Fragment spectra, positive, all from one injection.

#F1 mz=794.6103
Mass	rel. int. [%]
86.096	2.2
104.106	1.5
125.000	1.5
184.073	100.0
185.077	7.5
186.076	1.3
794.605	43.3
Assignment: [M+H]+ of PC O-38:5, C46H84NO7P (rule-based lipid annotation). Observed at 14.3 min.
Fragment ions: m/z 184.073 C5H15NO4P+; m/z 794.605 precursor

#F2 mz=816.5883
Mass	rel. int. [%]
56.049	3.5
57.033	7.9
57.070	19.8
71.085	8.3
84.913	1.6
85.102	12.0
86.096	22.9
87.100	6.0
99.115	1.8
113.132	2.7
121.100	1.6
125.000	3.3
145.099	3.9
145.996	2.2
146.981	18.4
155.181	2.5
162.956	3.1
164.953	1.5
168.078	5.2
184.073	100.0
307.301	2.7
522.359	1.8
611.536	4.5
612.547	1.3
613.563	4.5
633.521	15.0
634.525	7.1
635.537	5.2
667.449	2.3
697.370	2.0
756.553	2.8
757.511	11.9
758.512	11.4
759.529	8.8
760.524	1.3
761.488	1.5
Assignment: Composition C46H84NNaO7P+; not identified further. Another ion of the same compound would help confirm this. Observed at 14.4 min.
Fragment ions: m/z 57.033 C3H5O+; m/z 57.070 C4H9+; m/z 71.085 C5H11+; m/z 85.102 C6H13+; m/z 86.096 C5H12N+; m/z 146.981 C2H5NaO4P+; m/z 611.536 C39H72NaO3+; m/z 757.511 C43H75NaO7P+; m/z 758.512 C42H74NNaO7P+; m/z 759.529 C43H77NaO7P+

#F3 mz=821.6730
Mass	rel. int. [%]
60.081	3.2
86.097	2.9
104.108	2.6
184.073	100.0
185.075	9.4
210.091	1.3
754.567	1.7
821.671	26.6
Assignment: Composition C45H94N2O8P+; not identified further. Observed at 14.4 min.
Fragment ions: m/z 184.073 C5H15NO4P+; m/z 821.671 precursor

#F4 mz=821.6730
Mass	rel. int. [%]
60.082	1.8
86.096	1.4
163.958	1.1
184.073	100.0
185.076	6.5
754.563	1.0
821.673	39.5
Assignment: Composition C45H94N2O8P+; not identified further. Likely class: Glycerophospholipids. Observed at 14.4 min.
Fragment ions: m/z 184.073 C5H15NO4P+; m/z 821.673 precursor

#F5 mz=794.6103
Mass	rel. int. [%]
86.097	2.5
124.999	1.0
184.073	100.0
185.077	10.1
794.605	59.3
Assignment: C46H85NO7P+; most likely C46H84NO7P as [M+H]+. No structure assigned. Observed at 14.4 min.
Fragment ions: m/z 184.073 C5H15NO4P+; m/z 794.605 precursor

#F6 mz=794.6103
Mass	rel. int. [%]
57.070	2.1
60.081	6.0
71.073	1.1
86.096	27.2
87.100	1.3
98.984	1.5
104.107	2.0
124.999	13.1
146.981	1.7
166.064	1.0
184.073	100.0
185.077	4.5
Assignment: Level 3: PC O-38:5 | C46H84NO7P | [M+H]+. Observed at 14.4 min.
Fragment ions: m/z 60.081 C3H10N+; m/z 86.096 C5H12N+; m/z 124.999 C2H6O4P+; m/z 184.073 C5H15NO4P+

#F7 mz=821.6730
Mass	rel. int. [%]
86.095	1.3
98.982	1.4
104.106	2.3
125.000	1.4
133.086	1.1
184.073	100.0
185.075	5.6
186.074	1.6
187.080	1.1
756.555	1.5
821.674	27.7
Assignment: Composition C45H94N2O8P+; not identified further. Observed at 14.4 min.
Fragment ions: m/z 184.073 C5H15NO4P+; m/z 821.674 precursor

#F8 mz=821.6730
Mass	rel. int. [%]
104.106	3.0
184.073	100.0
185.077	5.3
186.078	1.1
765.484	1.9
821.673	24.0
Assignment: Composition C45H94N2O8P+; not identified further. Likely class: Glycerophospholipids. Observed at 14.4 min.
Fragment ions: m/z 184.073 C5H15NO4P+; m/z 821.673 precursor

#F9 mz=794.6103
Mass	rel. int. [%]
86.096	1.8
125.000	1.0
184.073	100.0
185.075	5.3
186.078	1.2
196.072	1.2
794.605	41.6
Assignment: ether phosphatidylcholine; PC O-38:5; C46H84NO7P; [M+H]+. Observed at 14.4 min.
Fragment ions: m/z 184.073 C5H15NO4P+; m/z 794.605 precursor

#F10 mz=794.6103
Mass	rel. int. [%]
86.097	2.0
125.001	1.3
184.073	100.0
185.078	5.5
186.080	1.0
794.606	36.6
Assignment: Level 3: PC O-38:5 | C46H84NO7P | [M+H]+. Observed at 14.5 min.
Fragment ions: m/z 184.073 C5H15NO4P+; m/z 794.606 precursor

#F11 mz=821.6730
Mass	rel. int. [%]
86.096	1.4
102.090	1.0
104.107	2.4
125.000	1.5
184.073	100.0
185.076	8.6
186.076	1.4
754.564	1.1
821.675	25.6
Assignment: Composition C45H94N2O8P+; not identified further. Likely class: Glycerophospholipids. Observed at 14.5 min.
Fragment ions: m/z 184.073 C5H15NO4P+; m/z 821.675 precursor

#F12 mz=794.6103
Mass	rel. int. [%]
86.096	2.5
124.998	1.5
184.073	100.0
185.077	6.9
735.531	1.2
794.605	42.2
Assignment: ether phosphatidylcholine; PC O-38:5; C46H84NO7P; [M+H]+. Observed at 14.6 min.
Fragment ions: m/z 184.073 C5H15NO4P+; m/z 794.605 precursor

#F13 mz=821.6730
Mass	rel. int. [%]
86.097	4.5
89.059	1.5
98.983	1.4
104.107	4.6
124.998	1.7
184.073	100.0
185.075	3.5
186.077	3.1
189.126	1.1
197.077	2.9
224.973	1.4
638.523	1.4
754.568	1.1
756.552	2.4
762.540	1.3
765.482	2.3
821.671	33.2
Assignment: Composition C45H94N2O8P+; not identified further. Observed at 14.6 min.
Fragment ions: m/z 86.097 C5H12N+; m/z 104.107 C5H14NO+; m/z 184.073 C5H15NO4P+; m/z 821.671 precursor

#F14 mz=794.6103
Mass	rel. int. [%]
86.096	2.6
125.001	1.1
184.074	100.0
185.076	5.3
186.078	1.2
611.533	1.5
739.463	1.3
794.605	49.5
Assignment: [M+H]+ of PC O-38:5, C46H84NO7P (rule-based lipid annotation). Sum composition; the individual chains are not resolved. Observed at 14.6 min.
Fragment ions: m/z 184.074 C5H15NO4P+; m/z 794.605 precursor

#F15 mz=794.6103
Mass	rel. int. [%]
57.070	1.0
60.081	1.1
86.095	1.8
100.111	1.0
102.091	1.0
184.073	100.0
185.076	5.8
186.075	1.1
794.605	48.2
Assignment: [M+H]+ of PC O-38:5, C46H84NO7P (rule-based lipid annotation). Observed at 14.6 min.
Fragment ions: m/z 184.073 C5H15NO4P+; m/z 794.605 precursor

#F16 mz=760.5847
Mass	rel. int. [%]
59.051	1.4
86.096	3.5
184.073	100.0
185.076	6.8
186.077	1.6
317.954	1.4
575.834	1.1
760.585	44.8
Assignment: Fragments are those of a phosphatidylcholine. Mass fits PC 34:1, C42H82NO8P, as [M+H]+. Observed at 14.7 min.
Fragment ions: m/z 184.073 C5H15NO4P+; m/z 760.585 precursor

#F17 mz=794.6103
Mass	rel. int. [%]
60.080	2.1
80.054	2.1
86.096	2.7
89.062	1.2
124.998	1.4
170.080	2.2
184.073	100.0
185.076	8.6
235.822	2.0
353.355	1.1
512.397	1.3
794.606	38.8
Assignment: Level 3: PC O-38:5 | C46H84NO7P | [M+H]+. Observed at 14.7 min.
Fragment ions: m/z 184.073 C5H15NO4P+; m/z 794.606 precursor

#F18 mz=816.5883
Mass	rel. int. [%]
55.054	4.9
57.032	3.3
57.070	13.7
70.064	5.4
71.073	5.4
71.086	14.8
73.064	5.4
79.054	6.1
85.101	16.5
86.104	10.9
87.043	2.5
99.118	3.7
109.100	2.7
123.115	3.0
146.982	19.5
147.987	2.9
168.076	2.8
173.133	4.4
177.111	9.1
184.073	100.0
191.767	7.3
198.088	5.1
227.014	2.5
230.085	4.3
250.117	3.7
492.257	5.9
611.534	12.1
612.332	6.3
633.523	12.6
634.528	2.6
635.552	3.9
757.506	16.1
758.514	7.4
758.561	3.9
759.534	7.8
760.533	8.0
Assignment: Composition C46H84NNaO7P+; not identified further. Another ion of the same compound would help confirm this. Observed at 14.7 min.
Fragment ions: m/z 55.054 C4H7+; m/z 57.070 C4H9+; m/z 70.064 C4H8N+; m/z 71.086 C5H11+; m/z 73.064 C4H9O+; m/z 79.054 C6H7+; m/z 85.101 C6H13+; m/z 146.982 C2H5NaO4P+; m/z 173.133 C13H17+

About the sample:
Organism or sample type: Tunicata
MS platform: 6545 Q-TOF LC/MS
Preparation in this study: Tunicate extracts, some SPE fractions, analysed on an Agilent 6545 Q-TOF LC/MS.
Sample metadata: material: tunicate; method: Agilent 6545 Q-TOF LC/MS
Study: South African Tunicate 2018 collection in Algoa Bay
